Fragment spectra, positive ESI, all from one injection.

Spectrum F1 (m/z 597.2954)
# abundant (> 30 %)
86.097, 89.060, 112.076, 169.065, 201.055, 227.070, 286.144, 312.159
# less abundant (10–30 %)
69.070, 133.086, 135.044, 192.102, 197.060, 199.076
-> Likely formula C36H40N2O6 ([M+H]+, ion C36H41N2O6+). Likely class: Benzodioxoles. RT = 336 s.
Assigned peaks: 69.070 C5H9+; 86.097 C5H12N+; 112.076 C6H10NO+; 135.044 C8H7O2+; 169.065 C12H9O+; 192.102 C11H14NO2+; 197.060 C13H9O2+; 199.076 C13H11O2+; 201.055 C12H9O3+; 227.070 C14H11O3+; 286.144 C17H20NO3+; 312.159 C19H22NO3+

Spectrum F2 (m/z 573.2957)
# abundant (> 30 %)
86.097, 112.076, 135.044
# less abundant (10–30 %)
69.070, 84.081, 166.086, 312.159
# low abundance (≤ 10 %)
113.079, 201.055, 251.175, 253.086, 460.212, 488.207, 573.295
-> Likely formula C34H40N2O6 ([M+H]+, ion C34H41N2O6+). Likely class: Benzodioxoles. RT = 338 s.
Candidates for C34H40N2O6 [M+H]+, with the chance of each: O=C(C1C=CC(c2ccc3c(c2)OCO3)C(C(=O)N2CCCCC2)C1CCc1ccc2c(c1)OCO2)N1CCCCC1, p=30%; O=C(C=CC1C(CCc2ccc3c(c2)OCO3)C(C(=O)N2CCCCC2)C1c1ccc2c(c1)OCO2)N1CCCCC1, p=11%; not listed, p=59%
Assigned peaks: 69.070 C5H9+; 84.081 C5H10N+; 86.097 C5H12N+; 112.076 C6H10NO+; 135.044 C8H7O2+; 166.086 C9H12NO2+; 201.055 C12H9O3+; 251.175 C14H23N2O2+; 253.086 C16H13O3+; 312.159 C19H22NO3+; 460.212 C28H30NO5+; 488.207 C29H30NO6+ (loss of C5H11N); 573.295 C34H41N2O6+ (precursor)

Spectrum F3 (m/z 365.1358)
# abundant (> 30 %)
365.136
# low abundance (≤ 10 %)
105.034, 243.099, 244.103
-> Ion formula C20H22NaO5+; adduct and structure open. RT = 340 s.
Assigned peaks: 105.034 C7H5O+; 243.099 C13H16NaO3+; 365.136 C20H22NaO5+ (precursor)

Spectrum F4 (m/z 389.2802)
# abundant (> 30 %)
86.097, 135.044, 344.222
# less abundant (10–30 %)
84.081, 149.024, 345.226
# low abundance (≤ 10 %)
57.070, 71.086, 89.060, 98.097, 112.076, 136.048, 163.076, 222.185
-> Likely formula C23H33NO3 ([M+NH4]+, ion C23H37N2O3+). Likely class: Benzodioxoles. RT = 344 s.
Candidates for C23H33NO3 [M+NH4]+, with the chance of each: 11-(1,3-benzodioxol-5-yl)-1-piperidin-1-ylundec-10-en-1-one, O=C(CCCCCCCCC=Cc1ccc2c(c1)OCO2)N1CCCCC1 (in silico), p=21%; not listed, p=79%
Assigned peaks: 71.086 C5H11+; 84.081 C5H10N+; 86.097 C5H12N+; 98.097 C6H12N+; 112.076 C6H10NO+; 135.044 C8H7O2+; 149.024 C8H5O3+; 222.185 C14H24NO+; 344.222 C21H30NO3+ (loss of C2H7N)

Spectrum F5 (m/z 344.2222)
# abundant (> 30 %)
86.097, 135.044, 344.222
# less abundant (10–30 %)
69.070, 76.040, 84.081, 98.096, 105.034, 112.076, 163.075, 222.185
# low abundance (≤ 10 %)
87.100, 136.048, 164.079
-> Ion formula C21H30NO3+; adduct and structure open. Likely class: Benzodioxoles. Possibly formed in the source. RT = 346 s.
Assigned peaks: 69.070 C5H9+; 76.040 C2H6NO2+; 84.081 C5H10N+; 86.097 C5H12N+; 98.096 C6H12N+; 105.034 C7H5O+; 112.076 C6H10NO+; 135.044 C8H7O2+; 163.075 C10H11O2+; 222.185 C14H24NO+; 344.222 C21H30NO3+ (precursor)

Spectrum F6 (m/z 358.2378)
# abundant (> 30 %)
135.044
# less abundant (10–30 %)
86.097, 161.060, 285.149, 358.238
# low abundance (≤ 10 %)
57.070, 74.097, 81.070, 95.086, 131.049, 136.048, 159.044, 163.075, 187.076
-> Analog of guineensine (CC(C)CNC(=O)C=CC=CCCCCCCC=Cc1ccc2c(c1)OCO2); mass difference -26.0157, -C2H2. Ion C22H32NO3+, neutral C22H31NO3. Likely change: C2H2 fewer. The formula is firmer than the structure. RT = 351 s.
Assigned peaks: 57.070 C4H9+; 74.097 C4H12N+; 81.070 C6H9+; 86.097 C5H12N+; 95.086 C7H11+; 131.049 C9H7O+; 135.044 C8H7O2+; 159.044 C10H7O2+; 161.060 C10H9O2+; 163.075 C10H11O2+; 187.076 C12H11O2+; 285.149 C18H21O3+ (loss of C4H11N); 358.238 C22H32NO3+ (precursor)

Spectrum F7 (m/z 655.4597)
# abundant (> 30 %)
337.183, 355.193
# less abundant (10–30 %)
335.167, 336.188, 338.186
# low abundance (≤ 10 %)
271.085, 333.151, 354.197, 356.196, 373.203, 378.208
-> Not annotated. RT = 358 s

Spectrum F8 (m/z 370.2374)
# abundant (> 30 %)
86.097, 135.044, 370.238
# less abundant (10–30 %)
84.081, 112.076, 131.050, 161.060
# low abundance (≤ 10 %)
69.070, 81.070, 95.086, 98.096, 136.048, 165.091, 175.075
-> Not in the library, but it fragments like Piperolein B (O=C(CCCCCCC=Cc1ccc2c(c1)OCO2)N1CCCCC1) offset by +26.0157 = +C2H2. Formula C23H31NO3, [M+H]+. Likely change: C2H2 more (two carbons and a double bond). The link is tentative. RT = 362 s.
Assigned peaks: 69.070 C5H9+; 84.081 C5H10N+; 86.097 C5H12N+; 95.086 C7H11+; 98.096 C6H12N+; 112.076 C6H10NO+; 131.050 C9H7O+; 135.044 C8H7O2+; 161.060 C10H9O2+; 175.075 C11H11O2+; 370.238 C23H32NO3+ (precursor)

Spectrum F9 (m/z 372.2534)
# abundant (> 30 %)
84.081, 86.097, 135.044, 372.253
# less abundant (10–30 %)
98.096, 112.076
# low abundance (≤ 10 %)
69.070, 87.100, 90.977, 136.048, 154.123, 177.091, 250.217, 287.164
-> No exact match. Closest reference: piperettine, O=C(CCCCC=Cc1ccc2c(c1)OCO2)N1CCCCC1 ([M+H]+ 316.1907), shifted by +56.0626 (+C4H8). So [M+H]+ of C23H33NO3. Treat the relationship as a lead only. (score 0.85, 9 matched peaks). RT = 375 s.
Assigned peaks: 84.081 C5H10N+; 86.097 C5H12N+; 98.096 C6H12N+; 112.076 C6H10NO+; 135.044 C8H7O2+; 250.217 C16H28NO+; 287.164 C18H23O3+ (loss of C5H11N); 372.253 C23H34NO3+ (precursor)

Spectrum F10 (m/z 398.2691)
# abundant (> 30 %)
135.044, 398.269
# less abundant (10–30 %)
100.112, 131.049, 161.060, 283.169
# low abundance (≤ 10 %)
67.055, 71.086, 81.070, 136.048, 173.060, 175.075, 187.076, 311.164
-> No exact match. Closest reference: guineensine, CC(C)CNC(=O)C=CC=CCCCCCCC=Cc1ccc2c(c1)OCO2 ([M+H]+ 384.2533), shifted by +14.0157 (+CH2). Ion C25H36NO3+, neutral C25H35NO3. Reads as one more CH2 (methylated form or homolog). The scaffold is a hypothesis. RT = 383 s.
Assigned peaks: 67.055 C5H7+; 71.086 C5H11+; 81.070 C6H9+; 100.112 C6H14N+; 131.049 C9H7O+; 135.044 C8H7O2+; 161.060 C10H9O2+; 173.060 C11H9O2+; 175.075 C11H11O2+; 187.076 C12H11O2+; 283.169 C19H23O2+; 311.164 C20H23O3+ (loss of C5H13N); 398.269 C25H36NO3+ (precursor)

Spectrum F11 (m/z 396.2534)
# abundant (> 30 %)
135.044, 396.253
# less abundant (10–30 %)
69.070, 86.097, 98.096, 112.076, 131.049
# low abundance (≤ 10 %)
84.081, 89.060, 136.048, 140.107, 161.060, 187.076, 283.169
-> Level 3: C25H33NO3 | [M+H]+ | Piperchabamide c or isomer | C(CC=Cc1ccc2c(c1)OCO2)CCCCC=CC=CC(=O)N1CCCCC1 Chain isomers are possible. Class: Organoheterocyclic compounds / Benzodioxoles. RT = 386 s.
Assigned peaks: 69.070 C5H9+; 84.081 C5H10N+; 86.097 C5H12N+; 98.096 C6H12N+; 112.076 C6H10NO+; 131.049 C9H7O+; 135.044 C8H7O2+; 140.107 C8H14NO+; 161.060 C10H9O2+; 187.076 C12H11O2+; 396.253 C25H34NO3+ (precursor)

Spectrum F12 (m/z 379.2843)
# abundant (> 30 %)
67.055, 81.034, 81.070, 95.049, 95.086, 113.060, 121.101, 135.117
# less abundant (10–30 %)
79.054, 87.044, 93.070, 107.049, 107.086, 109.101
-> Tentative composition C23H39O4+. RT = 394 s.
Assigned peaks: 67.055 C5H7+; 79.054 C6H7+; 81.034 C5H5O+; 81.070 C6H9+; 87.044 C4H7O2+; 93.070 C7H9+; 95.049 C6H7O+; 95.086 C7H11+; 107.049 C7H7O+; 107.086 C8H11+; 109.101 C8H13+; 113.060 C6H9O2+; 121.101 C9H13+; 135.117 C10H15+

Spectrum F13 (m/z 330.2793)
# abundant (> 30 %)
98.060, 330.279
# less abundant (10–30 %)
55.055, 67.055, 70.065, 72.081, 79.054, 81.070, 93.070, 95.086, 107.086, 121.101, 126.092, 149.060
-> Ion formula C22H36NO+; adduct and structure open. Likely class: Pyrrolidines. RT = 406 s.
Assigned peaks: 55.055 C4H7+; 67.055 C5H7+; 70.065 C4H8N+; 72.081 C4H10N+; 79.054 C6H7+; 81.070 C6H9+; 93.070 C7H9+; 95.086 C7H11+; 98.060 C5H8NO+; 107.086 C8H11+; 121.101 C9H13+; 126.092 C7H12NO+; 330.279 C22H36NO+ (precursor)

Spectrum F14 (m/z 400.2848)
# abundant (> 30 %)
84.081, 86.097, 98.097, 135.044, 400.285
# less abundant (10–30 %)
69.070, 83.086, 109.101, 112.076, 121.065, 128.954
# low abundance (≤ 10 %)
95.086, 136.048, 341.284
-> Likely formula C25H37NO3 ([M+H]+, ion C25H38NO3+). Likely class: Benzodioxoles. RT = 407 s.
Candidates for C25H37NO3 [M+H]+, with the chance of each: O=C(CCCCCCCCCCC=Cc1ccc2c(c1)OCO2)N1CCCCC1 (in silico), p=18%; not listed, p=82%
Assigned peaks: 69.070 C5H9+; 83.086 C6H11+; 84.081 C5H10N+; 86.097 C5H12N+; 95.086 C7H11+; 98.097 C6H12N+; 109.101 C8H13+; 112.076 C6H10NO+; 121.065 C8H9O+; 135.044 C8H7O2+; 341.284 C24H37O+ (loss of CHNO2); 400.285 C25H38NO3+ (precursor)

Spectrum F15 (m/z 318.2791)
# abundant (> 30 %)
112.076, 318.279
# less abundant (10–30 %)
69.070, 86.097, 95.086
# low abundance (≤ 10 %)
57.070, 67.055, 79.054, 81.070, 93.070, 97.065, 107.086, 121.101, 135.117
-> Ion formula C21H36NO+; adduct and structure open. Likely class: Piperidines. RT = 415 s.
Assigned peaks: 57.070 C4H9+; 67.055 C5H7+; 69.070 C5H9+; 79.054 C6H7+; 81.070 C6H9+; 86.097 C5H12N+; 93.070 C7H9+; 95.086 C7H11+; 97.065 C6H9O+; 107.086 C8H11+; 112.076 C6H10NO+; 121.101 C9H13+; 135.117 C10H15+; 318.279 C21H36NO+ (precursor)

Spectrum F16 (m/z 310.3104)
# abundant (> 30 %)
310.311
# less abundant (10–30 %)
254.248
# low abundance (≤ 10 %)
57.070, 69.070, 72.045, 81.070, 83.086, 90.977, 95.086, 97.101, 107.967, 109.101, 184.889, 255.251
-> Ion formula C20H40NO+; adduct and structure open. RT = 428 s.
Assigned peaks: 57.070 C4H9+; 69.070 C5H9+; 72.045 C3H6NO+; 81.070 C6H9+; 83.086 C6H11+; 95.086 C7H11+; 97.101 C7H13+; 109.101 C8H13+; 254.248 C16H32NO+ (loss of C4H8); 310.311 C20H40NO+ (precursor)

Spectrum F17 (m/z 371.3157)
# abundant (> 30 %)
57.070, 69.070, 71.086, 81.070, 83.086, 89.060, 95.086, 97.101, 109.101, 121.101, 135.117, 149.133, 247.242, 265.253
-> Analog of Methyl 12-hydroxyoctadecanoate (CCCCCCC(O)CCCCCCCCCCC(=O)OC); mass difference +56.0262, +C3H4O. Ion C22H43O4+, neutral C22H42O4. The link is tentative. RT = 428 s.
Assigned peaks: 57.070 C4H9+; 69.070 C5H9+; 71.086 C5H11+; 81.070 C6H9+; 83.086 C6H11+; 95.086 C7H11+; 97.101 C7H13+; 109.101 C8H13+; 121.101 C9H13+; 135.117 C10H15+; 149.133 C11H17+; 265.253 C18H33O+

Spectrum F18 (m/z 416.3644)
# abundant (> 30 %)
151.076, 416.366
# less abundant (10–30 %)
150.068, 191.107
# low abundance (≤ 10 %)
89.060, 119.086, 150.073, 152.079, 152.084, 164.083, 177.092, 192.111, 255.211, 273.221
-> Unknown. RT = 431 s

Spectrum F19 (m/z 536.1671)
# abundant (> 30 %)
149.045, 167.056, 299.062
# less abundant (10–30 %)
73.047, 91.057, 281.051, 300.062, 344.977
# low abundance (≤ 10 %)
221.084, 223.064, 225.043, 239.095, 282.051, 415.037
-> No confident match or formula. RT = 443 s

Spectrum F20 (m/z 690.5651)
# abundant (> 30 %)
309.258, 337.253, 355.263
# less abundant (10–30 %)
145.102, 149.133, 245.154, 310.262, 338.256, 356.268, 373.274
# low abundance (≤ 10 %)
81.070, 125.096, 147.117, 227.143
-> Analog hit: *OC1CCC2(C)C(CCC3C2CC(=O)C2(C)C(C(C)CCC(=O)O)CCC32)C1 with * = one 18:1 acyl chain | [M+NH4]+ | delta +18.0106 | +H2O. That gives C42H76NO6+. The scaffold is a hypothesis. RT = 471 s.
Assigned peaks: 81.070 C6H9+; 125.096 C8H13O+; 145.102 C11H13+; 147.117 C11H15+; 149.133 C11H17+; 227.143 C16H19O+; 245.154 C16H21O2+; 309.258 C23H33+; 337.253 C24H33O+; 355.263 C24H35O2+; 373.274 C24H37O3+

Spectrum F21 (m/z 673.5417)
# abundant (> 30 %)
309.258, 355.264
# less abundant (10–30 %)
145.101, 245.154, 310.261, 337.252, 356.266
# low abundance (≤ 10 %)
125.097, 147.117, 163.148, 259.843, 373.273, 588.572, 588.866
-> Likely formula C42H72O6 ([M+H]+, ion C42H73O6+). Likely class: Steroids and steroid derivatives. RT = 471 s.
Candidates for C42H72O6 [M+H]+, with the chance of each: CCCCCCC(O)CCCCCCCCCCC(=O)OC1CCC2(C)C(CCC3C2CC(=O)C2(C)C(C(C)CCC(=O)O)CCC32)C1 (in silico), p=9%; CCCCCCCCC=CCCCCCCCC(=O)OC1CCC2(C)C(C1)CC(O)C1C2CC(O)C2(C)C(C(C)CCC(=O)O)CCC12, p=7%; not listed, p=84%
Assigned peaks: 125.097 C8H13O+; 145.101 C11H13+; 147.117 C11H15+; 163.148 C12H19+; 245.154 C16H21O2+; 309.258 C23H33+; 337.252 C24H33O+; 355.264 C24H35O2+; 373.273 C24H37O3+

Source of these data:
Species: Homo sapiens
Acquired on: Q Exactive
Study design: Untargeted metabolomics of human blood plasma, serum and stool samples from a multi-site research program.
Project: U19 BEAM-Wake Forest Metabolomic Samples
